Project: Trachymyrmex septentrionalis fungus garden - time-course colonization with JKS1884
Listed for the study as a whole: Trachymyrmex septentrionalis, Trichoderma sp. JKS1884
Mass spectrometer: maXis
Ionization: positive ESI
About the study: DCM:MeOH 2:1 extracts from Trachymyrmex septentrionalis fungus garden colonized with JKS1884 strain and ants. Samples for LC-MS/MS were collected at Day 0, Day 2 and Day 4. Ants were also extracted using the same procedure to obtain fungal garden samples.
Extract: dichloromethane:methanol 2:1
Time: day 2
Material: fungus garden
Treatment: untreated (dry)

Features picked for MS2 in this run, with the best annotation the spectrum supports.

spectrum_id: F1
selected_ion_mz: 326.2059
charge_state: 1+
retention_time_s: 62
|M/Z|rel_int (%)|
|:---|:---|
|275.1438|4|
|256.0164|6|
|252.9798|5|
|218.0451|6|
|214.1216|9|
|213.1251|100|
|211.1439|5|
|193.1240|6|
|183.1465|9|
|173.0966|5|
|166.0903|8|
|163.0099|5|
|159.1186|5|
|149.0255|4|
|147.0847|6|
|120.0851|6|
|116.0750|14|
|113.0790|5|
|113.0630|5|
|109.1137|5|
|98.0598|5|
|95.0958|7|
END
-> Likely formula C16H27N3O4 ([M+H]+, ion C16H28N3O4+). Confidence 0.90.
Possible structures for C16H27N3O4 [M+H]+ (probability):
- Ile-Pro-Pro, CCC(C)C(N)C(=O)N1CCCC1C(=O)N1CCCC1C(=O)O, p=0.38
- Leu-Pro-Pro, CC(C)CC(N)C(=O)N1CCCC1C(=O)N1CCCC1C(=O)O, p=0.28
- other, p=0.34
Peaks:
- 98.0598: C5H8NO+
- 159.1186: C12H15+
- 173.0966: C12H13O+
- 193.1240: C12H17O2+
- 211.1439: C11H19N2O2+
- 213.1251: C10H17N2O3+

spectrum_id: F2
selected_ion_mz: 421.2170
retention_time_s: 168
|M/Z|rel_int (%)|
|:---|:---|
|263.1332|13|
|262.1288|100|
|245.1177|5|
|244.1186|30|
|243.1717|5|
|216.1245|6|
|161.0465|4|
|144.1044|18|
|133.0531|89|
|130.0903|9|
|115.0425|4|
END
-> No confident match or formula.

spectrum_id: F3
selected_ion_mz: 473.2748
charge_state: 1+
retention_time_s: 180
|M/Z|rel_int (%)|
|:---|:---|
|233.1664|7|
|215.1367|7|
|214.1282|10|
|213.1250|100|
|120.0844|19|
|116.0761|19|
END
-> Ion formula C25H37N4O5+; adduct and structure open. Class: Polypeptides. Confidence 0.98.
Peaks:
- 213.1250: C10H17N2O3+
- 233.1664: C14H21N2O+

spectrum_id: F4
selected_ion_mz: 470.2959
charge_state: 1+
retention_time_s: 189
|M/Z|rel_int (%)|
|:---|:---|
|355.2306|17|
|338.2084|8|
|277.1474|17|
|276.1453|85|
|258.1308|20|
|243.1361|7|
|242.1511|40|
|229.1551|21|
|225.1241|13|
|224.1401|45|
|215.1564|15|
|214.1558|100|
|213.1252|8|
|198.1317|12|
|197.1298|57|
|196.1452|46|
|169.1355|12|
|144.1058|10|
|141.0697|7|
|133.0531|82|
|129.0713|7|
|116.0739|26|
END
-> Likely formula C22H39N5O6 ([M+H]+, ion C22H40N5O6+). Confidence 0.99.
Possible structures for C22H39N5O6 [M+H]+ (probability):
- Gln-Leu-Leu-Pro, CC(C)CC(NC(=O)C(N)CCC(N)=O)C(=O)NC(CC(C)C)C(=O)N1CCCC1C(=O)O, p=0.09
- CCC(C)C(NC(=O)C(N)CCC(N)=O)C(=O)NC(CC(C)C)C(=O)N1CCCC1C(=O)O (in silico), p=0.03
- other, p=0.88
Peaks:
- 129.0713: C10H9+
- 133.0531: C8H7NO+•
- 141.0697: C11H9+
- 169.1355: C9H17N2O+
- 196.1452: C10H18N3O+
- 197.1298: C10H17N2O2+
- 213.1252: C10H17N2O3+
- 214.1558: C10H20N3O2+
- 224.1401: C11H18N3O2+
- 225.1241: C11H17N2O3+
- 229.1551: C11H21N2O3+
- 242.1511: C11H20N3O3+
- 243.1361: C11H19N2O4+
- 258.1308: C19H16N+
- 276.1453: C12H22NO6+
- 338.2084: C17H28N3O4+

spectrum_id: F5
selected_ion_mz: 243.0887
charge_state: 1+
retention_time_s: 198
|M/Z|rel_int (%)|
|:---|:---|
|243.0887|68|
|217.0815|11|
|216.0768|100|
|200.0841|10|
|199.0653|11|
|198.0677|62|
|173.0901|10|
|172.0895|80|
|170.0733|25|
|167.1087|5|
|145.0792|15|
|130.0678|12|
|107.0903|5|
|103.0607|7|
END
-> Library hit: lumichrome; C12H10N4O2; [M+H]+; Cc1cc2nc3nc(O)nc(O)c3nc2cc1C. Compound class: Pteridines and derivatives.
Peaks:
- 198.0677: C11H8N3O+ (CH3NO lost)
- 200.0841: C11H10N3O+ (HNCO lost)
- 216.0768: C11H10N3O2+ (HCN lost)
- 243.0887: precursor

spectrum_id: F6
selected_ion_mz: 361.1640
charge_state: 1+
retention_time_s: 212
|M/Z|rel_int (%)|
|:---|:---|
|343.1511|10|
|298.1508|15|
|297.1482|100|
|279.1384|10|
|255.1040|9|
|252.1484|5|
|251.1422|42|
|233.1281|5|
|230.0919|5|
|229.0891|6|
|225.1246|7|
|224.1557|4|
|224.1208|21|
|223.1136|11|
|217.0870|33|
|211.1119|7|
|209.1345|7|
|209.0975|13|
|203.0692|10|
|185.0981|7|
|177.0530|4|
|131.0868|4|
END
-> Likely formula C20H24O6 ([M+H]+, ion C20H25O6+). Confidence 0.94.
Peaks:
- 131.0868: C10H11+
- 185.0981: C13H13O+
- 209.0975: C15H13O+
- 209.1345: C16H17+
- 211.1119: C15H15O+
- 217.0870: C13H13O3+
- 223.1136: C16H15O+
- 224.1208: C16H16O+•
- 255.1040: C16H15O3+
- 279.1384: C19H19O2+ (CH6O4 lost)
- 297.1482: C19H21O3+ (CH2O2 + H2O lost)

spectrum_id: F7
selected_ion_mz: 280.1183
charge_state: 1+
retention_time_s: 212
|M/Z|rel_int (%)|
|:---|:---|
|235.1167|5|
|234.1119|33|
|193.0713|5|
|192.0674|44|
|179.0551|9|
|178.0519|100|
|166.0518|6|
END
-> Likely formula C14H17NO5 ([M+H]+, ion C14H18NO5+). Class: Carboxylic acids and derivatives. Confidence 1.00.
Possible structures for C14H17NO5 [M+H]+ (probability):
- CC(C)CC(C(=O)O)N1Cc2c(O)cc(O)cc2C1=O (in silico), p=0.22
- other, p=0.78
Peaks:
- 166.0518: C8H8NO3+
- 178.0519: C9H8NO3+
- 192.0674: C10H10NO3+ (C4H8O2 lost)

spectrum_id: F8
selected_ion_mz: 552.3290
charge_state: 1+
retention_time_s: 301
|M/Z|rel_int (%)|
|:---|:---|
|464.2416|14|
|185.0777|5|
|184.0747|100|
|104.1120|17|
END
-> Likely formula C26H50NO9P ([M+H]+, ion C26H51NO9P+). Class: Glycerophospholipids. Confidence 0.98.
Peaks:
- 184.0747: C5H15NO4P+
- 464.2416: C21H39NO8P+ (C5H12O lost)

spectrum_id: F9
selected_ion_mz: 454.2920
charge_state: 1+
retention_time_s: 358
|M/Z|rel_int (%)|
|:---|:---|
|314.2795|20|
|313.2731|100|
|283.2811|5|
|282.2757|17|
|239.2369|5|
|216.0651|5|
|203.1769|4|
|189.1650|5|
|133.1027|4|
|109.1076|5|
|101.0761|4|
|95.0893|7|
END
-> Level 3: LPE 16:0 | C21H44NO7P | [M+H]+.
Peaks:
- 133.1027: C10H13+
- 189.1650: C14H21+
- 216.0651: C5H15NO6P+
- 239.2369: C16H31O+

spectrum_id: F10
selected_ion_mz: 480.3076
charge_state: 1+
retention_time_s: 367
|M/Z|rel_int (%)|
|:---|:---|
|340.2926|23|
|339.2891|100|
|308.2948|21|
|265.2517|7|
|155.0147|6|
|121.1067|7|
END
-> Fragments are those of a lysophosphatidylethanolamine. Mass fits LPE 18:1, C23H46NO7P, as [M+H]+. The chain is known only by its carbons and double bonds.
Peaks:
- 308.2948: C20H38NO+
- 339.2891: C21H39O3+

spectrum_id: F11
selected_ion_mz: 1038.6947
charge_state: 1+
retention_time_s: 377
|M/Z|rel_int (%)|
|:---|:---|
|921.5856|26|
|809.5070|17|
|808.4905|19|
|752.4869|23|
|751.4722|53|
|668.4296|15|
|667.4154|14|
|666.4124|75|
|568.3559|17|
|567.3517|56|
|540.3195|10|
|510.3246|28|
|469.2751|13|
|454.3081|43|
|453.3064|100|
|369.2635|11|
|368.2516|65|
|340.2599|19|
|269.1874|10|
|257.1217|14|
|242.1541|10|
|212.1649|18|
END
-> Likely formula C50H91N11O12 ([M+H]+, ion C50H92N11O12+). Class: Polypeptides. Confidence 0.94.
Possible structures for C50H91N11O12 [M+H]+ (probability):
- CCCCCCCC(=O)NC(C)(C)C(=O)NCC(=O)NC(C(=O)NC(C)(C)C(=O)NCC(=O)NCC(=O)NC(C(=O)NC(C)(C)C(=O)NCC(=O)NC(C(=O)NC(CO)CC(C)C)C(C)CC)C(C)C)C(C)C, p=0.48
- other, p=0.52
Peaks:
- 212.1649: C12H22NO2+
- 269.1874: C14H25N2O3+
- 809.5070: C40H69N6O11+
- 921.5856: C44H77N10O11+

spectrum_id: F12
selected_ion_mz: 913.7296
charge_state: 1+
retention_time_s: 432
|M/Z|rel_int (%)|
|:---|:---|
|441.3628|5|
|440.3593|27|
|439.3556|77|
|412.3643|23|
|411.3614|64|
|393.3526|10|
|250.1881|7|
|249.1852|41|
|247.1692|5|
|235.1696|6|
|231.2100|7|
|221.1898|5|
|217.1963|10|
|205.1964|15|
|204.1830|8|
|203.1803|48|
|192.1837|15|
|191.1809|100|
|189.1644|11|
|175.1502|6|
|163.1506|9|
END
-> Ion formula C60H97O6+; adduct and structure open. Confidence 0.96.
Peaks:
- 175.1502: C13H19+
- 189.1644: C14H21+
- 191.1809: C14H23+
- 203.1803: C15H23+
- 205.1964: C15H25+
- 217.1963: C16H25+
- 221.1898: C15H25O+
- 235.1696: C15H23O2+
- 247.1692: C16H23O2+
- 249.1852: C16H25O2+
- 393.3526: C29H45+

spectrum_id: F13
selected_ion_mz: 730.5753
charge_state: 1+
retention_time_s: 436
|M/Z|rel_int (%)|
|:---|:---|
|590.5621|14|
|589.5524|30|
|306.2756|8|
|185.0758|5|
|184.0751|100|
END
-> Ion formula C41H81NO7P+; adduct and structure open. Class: Glycerophospholipids. Confidence 0.99.
Peaks:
- 184.0751: C5H15NO4P+

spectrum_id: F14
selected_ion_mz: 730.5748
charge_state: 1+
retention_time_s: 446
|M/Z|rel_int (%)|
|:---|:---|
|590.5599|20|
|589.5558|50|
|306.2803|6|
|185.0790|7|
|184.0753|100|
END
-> Ion formula C41H81NO7P+; adduct and structure open. Class: Glycerophospholipids. Confidence 0.99.
Peaks:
- 184.0753: C5H15NO4P+
- 306.2803: C20H36NO+
- 589.5558: C39H73O3+

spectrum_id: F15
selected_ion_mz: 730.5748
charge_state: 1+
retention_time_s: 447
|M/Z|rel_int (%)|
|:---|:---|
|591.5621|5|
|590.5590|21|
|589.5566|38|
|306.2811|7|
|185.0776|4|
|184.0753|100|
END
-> Ion formula C41H81NO7P+; adduct and structure open. Class: Glycerophospholipids. Confidence 0.99.
Peaks:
- 184.0753: C5H15NO4P+
- 306.2811: C20H36NO+
- 589.5566: C39H73O3+

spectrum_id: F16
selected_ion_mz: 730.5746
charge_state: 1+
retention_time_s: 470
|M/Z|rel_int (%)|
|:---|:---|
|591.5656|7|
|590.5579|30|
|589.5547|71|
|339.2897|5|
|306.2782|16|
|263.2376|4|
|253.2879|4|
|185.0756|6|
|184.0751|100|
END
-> Ion formula C41H81NO7P+; adduct and structure open. Class: Glycerophospholipids. Confidence 0.99.
Peaks:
- 184.0751: C5H15NO4P+
- 263.2376: C18H31O+
- 339.2897: C21H39O3+
- 589.5547: C39H73O3+

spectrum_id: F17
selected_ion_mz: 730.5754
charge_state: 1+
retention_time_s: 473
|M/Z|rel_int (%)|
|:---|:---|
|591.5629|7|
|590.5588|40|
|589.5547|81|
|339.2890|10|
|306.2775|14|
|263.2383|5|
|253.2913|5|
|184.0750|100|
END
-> Ion formula C41H81NO7P+; adduct and structure open. Class: Glycerophospholipids. Confidence 0.99.
Peaks:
- 184.0750: C5H15NO4P+
- 253.2913: C18H37+
- 263.2383: C18H31O+
- 339.2890: C21H39O3+
- 589.5547: C39H73O3+

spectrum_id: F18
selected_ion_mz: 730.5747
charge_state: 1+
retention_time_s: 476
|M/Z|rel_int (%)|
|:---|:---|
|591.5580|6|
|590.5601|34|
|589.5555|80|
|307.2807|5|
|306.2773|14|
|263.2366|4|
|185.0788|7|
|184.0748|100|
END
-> Ion formula C41H81NO7P+; adduct and structure open. Confidence 0.99.
Peaks:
- 184.0748: C5H15NO4P+
- 263.2366: C18H31O+
- 589.5555: C39H73O3+

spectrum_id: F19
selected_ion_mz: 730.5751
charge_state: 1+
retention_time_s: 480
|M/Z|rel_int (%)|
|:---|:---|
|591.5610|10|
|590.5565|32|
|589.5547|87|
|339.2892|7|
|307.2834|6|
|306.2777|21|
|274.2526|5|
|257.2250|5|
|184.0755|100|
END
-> Ion formula C41H81NO7P+; adduct and structure open. Class: Glycerophospholipids. Confidence 0.99.
Peaks:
- 274.2526: C19H32N+
- 339.2892: C21H39O3+
- 589.5547: C39H73O3+

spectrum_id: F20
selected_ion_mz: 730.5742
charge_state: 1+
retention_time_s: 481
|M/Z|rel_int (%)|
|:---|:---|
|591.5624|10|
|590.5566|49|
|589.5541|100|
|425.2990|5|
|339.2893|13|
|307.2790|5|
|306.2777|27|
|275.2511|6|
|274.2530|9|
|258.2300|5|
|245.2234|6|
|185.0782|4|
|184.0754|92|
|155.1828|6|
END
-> Ion formula C41H81NO7P+; adduct and structure open. Confidence 0.99.
Peaks:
- 184.0754: C5H15NO4P+
- 274.2530: C19H32N+
- 339.2893: C21H39O3+

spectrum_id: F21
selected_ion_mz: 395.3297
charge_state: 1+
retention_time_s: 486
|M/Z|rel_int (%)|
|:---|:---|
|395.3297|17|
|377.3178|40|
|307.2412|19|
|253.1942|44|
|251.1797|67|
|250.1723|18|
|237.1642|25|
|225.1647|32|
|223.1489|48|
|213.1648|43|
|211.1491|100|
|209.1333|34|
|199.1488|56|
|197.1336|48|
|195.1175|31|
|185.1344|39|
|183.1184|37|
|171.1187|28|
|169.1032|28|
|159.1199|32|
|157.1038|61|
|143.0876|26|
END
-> Ion formula C28H43O+; adduct and structure open. Confidence 1.00.
Possible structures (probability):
- Cerevisterol, CC(C)C(C)C=CC(C)C1CCC2C3=CC(O)C4(O)CC(O)CCC4(C)C3CCC21C as [M+H-2H2O]+, p=0.21
- ergosta-5,7,22,24(28)-tetraen-3beta-ol, C=C(C=CC(C)C1CCC2C3=CC=C4CC(O)CCC4(C)C3CCC21C)C(C)C as [M+H]+, p=0.14
- 2beta,3beta,12alpha-trihydroxyergosta-7,22-diene, CC(C)C(C)C=CC(C)C1CCC2C3=CCC4CC(O)C(O)CC4(C)C3CC(O)C21C as [M+H-2H2O]+, p=0.06
- other, p=0.59
Peaks:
- 169.1032: C13H13+
- 171.1187: C13H15+
- 183.1184: C14H15+
- 185.1344: C14H17+
- 195.1175: C15H15+
- 197.1336: C15H17+
- 199.1488: C15H19+
- 209.1333: C16H17+
- 211.1491: C16H19+
- 213.1648: C16H21+
- 223.1489: C17H19+
- 225.1647: C17H21+
- 237.1642: C18H21+
- 250.1723: C19H22+•
- 251.1797: C19H23+
- 395.3297: precursor

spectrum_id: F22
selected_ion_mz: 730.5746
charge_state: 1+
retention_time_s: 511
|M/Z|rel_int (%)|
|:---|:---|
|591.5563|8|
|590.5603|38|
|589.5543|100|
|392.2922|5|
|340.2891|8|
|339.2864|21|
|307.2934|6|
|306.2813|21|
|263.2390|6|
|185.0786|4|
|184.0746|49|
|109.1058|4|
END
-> Ion formula C41H81NO7P+; adduct and structure open. Class: Glycerophospholipids. Confidence 1.00.
Peaks:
- 184.0746: C5H15NO4P+
- 263.2390: C18H31O+
- 306.2813: C20H36NO+
- 392.2922: C20H43NO4P+

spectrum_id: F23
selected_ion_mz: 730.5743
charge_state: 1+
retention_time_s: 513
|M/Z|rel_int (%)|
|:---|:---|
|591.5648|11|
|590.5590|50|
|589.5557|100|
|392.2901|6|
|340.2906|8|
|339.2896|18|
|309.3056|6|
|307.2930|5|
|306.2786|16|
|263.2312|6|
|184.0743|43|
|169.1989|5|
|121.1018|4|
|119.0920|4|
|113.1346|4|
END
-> Ion formula C41H81NO7P+; adduct and structure open. Confidence 1.00.
Peaks:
- 121.1018: C9H13+
- 184.0743: C5H15NO4P+
- 339.2896: C21H39O3+
- 589.5557: C39H73O3+

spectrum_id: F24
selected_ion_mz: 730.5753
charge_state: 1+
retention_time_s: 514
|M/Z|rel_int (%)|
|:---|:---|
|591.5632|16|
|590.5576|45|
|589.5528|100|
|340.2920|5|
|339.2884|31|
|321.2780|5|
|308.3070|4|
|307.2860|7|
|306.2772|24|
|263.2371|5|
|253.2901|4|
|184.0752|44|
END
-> Ion formula C41H81NO7P+; adduct and structure open. Class: Glycerophospholipids. Confidence 1.00.
Peaks:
- 184.0752: C5H15NO4P+
- 253.2901: C18H37+
- 263.2371: C18H31O+

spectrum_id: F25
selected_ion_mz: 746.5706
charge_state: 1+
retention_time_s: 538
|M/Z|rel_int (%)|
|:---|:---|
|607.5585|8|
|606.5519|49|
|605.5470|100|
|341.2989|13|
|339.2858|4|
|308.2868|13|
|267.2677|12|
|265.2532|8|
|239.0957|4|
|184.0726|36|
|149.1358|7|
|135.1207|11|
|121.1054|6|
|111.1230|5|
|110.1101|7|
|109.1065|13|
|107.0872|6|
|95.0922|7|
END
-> Ion formula C41H81NO8P+; adduct and structure open. Class: Glycerophospholipids. Confidence 0.98.
Peaks:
- 107.0872: C8H11+
- 265.2532: C18H33O+

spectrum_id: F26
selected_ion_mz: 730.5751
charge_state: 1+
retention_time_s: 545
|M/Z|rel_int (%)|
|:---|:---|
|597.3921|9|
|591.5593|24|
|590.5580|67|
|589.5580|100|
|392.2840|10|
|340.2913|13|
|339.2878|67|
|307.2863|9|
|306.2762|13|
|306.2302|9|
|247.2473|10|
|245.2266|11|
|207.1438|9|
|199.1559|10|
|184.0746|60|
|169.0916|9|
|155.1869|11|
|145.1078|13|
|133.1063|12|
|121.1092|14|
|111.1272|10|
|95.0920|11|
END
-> Ion formula C41H81NO7P+; adduct and structure open. Class: Glycerophospholipids. Confidence 0.93.
Peaks:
- 184.0746: C5H15NO4P+
- 245.2266: C18H29+
- 392.2840: C23H38NO4+
- 589.5580: C39H73O3+
